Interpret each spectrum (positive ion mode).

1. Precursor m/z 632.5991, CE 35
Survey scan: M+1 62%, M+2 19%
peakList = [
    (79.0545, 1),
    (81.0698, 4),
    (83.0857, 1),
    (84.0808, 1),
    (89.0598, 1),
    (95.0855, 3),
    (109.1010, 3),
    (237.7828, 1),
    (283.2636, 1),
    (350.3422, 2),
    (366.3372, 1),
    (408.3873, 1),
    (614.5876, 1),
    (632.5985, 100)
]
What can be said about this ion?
The ion is C41H78NO3+. (p = 0.99). Observed at 8.5 min.

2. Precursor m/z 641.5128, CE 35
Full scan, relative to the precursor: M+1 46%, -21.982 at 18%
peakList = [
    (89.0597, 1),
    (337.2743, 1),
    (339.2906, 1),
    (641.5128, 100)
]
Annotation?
Best ion formula, uncertain: C39H70NaO5+. Observed at 8.6 min.

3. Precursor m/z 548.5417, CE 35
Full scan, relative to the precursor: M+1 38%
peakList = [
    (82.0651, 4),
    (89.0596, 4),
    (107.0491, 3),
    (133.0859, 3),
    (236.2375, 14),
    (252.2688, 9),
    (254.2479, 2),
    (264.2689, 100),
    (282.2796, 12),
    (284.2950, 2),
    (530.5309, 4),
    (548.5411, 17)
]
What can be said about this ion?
The ion is C36H70NO2+. (p = 1.00). Observed at 8.6 min.

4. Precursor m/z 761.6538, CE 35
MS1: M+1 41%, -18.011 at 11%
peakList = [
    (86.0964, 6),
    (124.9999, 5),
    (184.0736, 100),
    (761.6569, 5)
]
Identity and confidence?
Likely formula C43H89N2O6P ([M+H]+, ion C43H90N2O6P+). (p = 0.95). Observed at 8.5 min.

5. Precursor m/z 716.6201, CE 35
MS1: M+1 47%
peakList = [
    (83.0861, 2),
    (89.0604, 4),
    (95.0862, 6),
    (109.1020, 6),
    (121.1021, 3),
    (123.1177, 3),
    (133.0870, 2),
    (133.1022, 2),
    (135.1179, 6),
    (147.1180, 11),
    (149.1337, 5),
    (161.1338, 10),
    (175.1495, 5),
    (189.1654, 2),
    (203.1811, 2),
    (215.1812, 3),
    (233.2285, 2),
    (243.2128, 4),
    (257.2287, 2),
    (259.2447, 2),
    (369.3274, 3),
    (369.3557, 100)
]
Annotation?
Not annotated. Observed at 8.5 min.

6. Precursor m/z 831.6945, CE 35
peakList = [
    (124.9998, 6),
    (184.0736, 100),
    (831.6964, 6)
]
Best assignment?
Unassigned. Observed at 8.5 min.

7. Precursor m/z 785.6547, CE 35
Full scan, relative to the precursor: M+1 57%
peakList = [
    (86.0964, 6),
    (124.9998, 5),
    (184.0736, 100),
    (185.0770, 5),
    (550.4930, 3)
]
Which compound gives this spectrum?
SM 40:2;O2, C45H89N2O6P, [M+H]+; sphingomyelin by its class-specific fragments. Sum composition; the individual chains are not resolved. Observed at 8.5 min.

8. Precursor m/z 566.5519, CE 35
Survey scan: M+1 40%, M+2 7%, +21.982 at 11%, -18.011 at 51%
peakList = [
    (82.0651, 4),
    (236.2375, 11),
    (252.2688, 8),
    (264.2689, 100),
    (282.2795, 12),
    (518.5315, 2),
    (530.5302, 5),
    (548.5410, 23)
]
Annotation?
Lipid: Cer 18:1;O2/18:0 (C36H71NO3, [M+H]+). Observed at 8.6 min.

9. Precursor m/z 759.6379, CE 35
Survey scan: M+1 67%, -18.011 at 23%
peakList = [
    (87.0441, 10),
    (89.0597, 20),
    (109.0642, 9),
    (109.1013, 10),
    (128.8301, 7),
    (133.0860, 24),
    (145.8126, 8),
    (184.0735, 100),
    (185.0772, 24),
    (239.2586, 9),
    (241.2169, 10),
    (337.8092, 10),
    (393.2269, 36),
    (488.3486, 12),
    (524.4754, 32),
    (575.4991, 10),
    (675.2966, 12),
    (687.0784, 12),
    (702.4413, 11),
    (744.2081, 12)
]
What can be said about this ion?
Fragments are those of a sphingomyelin. Mass fits SM 38:1;O2, C43H87N2O6P, as [M+H]+. Only the total of carbons and double bonds is known. Observed at 8.5 min.

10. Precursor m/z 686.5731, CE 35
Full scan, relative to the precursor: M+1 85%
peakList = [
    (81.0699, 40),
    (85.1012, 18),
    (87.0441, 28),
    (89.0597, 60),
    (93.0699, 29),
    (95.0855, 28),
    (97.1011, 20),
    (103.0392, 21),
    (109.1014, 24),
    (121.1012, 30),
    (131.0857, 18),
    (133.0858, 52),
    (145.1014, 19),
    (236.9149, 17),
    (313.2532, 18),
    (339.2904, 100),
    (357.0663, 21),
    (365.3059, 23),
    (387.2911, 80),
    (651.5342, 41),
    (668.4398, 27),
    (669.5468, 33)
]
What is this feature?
[M+NH4]+ of DG 18:1_22:5, C43H72O5 (rule-based lipid annotation). Observed at 8.5 min.

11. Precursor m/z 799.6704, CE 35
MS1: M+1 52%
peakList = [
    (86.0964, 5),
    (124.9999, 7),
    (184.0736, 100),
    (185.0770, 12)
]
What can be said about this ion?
SM 41:2;O2, C46H91N2O6P, [M+H]+; sphingomyelin by its class-specific fragments. Observed at 8.6 min.

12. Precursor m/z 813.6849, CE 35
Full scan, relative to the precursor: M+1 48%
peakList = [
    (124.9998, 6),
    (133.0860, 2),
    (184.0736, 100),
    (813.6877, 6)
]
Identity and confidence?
sphingomyelin; SM 42:2;O2; C47H93N2O6P; [M+H]+. Observed at 8.6 min.

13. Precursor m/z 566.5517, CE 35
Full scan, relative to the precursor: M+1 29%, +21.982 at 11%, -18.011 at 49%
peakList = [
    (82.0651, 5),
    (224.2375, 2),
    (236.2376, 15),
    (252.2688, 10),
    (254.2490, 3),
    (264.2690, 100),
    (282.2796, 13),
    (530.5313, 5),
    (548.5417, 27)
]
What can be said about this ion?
Level 3: Cer 18:1;O2/18:0 | C36H71NO3 | [M+H]+. Double-bond positions are not determined. Observed at 8.7 min.

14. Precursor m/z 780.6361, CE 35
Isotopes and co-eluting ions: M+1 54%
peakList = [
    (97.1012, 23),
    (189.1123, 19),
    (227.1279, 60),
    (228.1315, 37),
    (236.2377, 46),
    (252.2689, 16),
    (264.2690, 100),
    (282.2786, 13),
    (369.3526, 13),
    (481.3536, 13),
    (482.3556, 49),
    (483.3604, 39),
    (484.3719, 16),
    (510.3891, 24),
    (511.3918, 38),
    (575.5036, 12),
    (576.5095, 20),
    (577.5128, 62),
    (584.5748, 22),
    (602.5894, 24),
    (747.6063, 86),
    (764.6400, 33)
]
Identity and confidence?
HexCer 40:3;O2, C46H85NO8, [M+H]+; hexosylceramide by its class-specific fragments. Observed at 8.6 min.

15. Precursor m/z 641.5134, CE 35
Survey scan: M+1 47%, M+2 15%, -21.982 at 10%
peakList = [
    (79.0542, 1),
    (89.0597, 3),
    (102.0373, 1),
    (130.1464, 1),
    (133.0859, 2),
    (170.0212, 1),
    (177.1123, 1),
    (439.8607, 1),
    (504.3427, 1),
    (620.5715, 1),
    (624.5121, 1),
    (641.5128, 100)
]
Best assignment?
Best ion formula, uncertain: C39H70NaO5+. Observed at 8.7 min.

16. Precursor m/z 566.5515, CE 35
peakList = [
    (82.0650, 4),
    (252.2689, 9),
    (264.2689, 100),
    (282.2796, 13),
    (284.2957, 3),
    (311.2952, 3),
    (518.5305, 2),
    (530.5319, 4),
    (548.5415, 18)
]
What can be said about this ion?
Lipid: Cer 18:1;O2/18:0 (C36H71NO3, [M+H]+). Double-bond positions are not determined. Observed at 8.5 min.

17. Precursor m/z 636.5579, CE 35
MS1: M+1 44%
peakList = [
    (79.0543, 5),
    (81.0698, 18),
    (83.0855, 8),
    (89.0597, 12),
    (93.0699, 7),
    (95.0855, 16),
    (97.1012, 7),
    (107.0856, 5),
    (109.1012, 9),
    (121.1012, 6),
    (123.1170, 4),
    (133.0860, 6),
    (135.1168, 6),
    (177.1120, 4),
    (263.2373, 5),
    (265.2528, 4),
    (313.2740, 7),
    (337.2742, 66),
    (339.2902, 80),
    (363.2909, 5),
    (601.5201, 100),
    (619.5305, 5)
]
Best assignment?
diacylglycerol; DG 18:1_18:2; C39H70O5; [M+NH4]+. Observed at 8.7 min.

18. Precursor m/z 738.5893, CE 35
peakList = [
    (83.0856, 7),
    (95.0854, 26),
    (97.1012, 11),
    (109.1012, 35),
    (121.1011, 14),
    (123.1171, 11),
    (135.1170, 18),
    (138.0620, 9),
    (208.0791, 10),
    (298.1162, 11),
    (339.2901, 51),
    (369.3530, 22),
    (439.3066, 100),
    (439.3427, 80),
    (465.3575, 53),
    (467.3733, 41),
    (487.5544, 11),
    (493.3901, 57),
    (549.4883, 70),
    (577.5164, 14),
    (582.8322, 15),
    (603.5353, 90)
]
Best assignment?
Best ion formula, uncertain: C43H80NO8+. Observed at 8.7 min.

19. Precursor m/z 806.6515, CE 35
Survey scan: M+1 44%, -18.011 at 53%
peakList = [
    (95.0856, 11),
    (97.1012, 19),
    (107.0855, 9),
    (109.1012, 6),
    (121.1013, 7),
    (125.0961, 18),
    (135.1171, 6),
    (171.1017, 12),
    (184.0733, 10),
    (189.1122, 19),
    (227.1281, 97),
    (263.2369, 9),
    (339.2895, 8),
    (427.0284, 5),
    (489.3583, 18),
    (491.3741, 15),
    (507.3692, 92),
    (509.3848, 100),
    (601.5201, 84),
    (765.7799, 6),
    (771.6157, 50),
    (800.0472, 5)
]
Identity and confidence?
Best ion formula, uncertain: C48H88NO8+. Observed at 8.6 min.

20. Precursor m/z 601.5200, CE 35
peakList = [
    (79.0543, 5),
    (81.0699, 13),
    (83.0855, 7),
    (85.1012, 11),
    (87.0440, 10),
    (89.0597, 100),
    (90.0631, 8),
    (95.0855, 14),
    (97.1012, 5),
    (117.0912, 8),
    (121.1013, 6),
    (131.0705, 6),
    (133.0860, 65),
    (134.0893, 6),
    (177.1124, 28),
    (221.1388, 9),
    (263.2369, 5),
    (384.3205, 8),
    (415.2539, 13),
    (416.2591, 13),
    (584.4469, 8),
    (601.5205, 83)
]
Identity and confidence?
The ion is C39H69O4+. Another ion of the same compound would help confirm this. (p = 0.94). Observed at 8.5 min.

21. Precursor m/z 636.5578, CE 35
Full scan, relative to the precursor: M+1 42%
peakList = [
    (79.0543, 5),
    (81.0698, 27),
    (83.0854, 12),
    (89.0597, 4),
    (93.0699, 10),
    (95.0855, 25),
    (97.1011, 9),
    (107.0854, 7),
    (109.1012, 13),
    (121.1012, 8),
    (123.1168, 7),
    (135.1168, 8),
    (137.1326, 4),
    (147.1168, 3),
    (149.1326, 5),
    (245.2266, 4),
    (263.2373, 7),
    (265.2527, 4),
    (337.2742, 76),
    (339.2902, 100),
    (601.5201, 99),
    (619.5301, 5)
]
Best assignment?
DG 18:1_18:2, C39H70O5, [M+NH4]+; diacylglycerol by its class-specific fragments. Observed at 8.7 min.

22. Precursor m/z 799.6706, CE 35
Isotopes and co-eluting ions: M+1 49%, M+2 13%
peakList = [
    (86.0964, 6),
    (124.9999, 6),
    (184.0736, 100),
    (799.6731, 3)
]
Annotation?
Lipid SM 41:2;O2 (C46H91N2O6P, [M+H]+); chains and positions are not fixed. (p = 0.97). Observed at 8.7 min.

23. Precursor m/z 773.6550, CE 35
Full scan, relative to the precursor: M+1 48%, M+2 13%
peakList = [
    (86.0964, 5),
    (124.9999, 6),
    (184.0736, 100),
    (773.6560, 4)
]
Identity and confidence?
Likely formula C44H89N2O6P ([M+H]+, ion C44H90N2O6P+). (p = 0.95). Observed at 8.7 min.

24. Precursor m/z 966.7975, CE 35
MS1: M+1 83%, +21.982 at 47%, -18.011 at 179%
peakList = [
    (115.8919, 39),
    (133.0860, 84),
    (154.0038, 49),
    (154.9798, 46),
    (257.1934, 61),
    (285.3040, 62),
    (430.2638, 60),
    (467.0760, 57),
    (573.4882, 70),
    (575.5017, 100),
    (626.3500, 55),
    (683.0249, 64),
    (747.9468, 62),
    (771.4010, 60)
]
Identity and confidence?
No confident match or formula. Observed at 8.5 min.

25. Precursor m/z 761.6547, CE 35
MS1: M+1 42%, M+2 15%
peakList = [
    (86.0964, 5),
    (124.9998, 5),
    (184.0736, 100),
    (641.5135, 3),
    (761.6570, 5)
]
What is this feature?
Level 3: SM 38:0;O2 | C43H89N2O6P | [M+H]+. Observed at 8.6 min.

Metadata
Species: Homo sapiens
Instrument: Obitrap ID-X Tribrid
Sample: time: 2-10 days (fresh, pre-placement); method: reversed-phase C18, positive ESI, lipidomics; clinical group: deceased body donor; material: tibial bone; decomposition stage: Fresh
Study: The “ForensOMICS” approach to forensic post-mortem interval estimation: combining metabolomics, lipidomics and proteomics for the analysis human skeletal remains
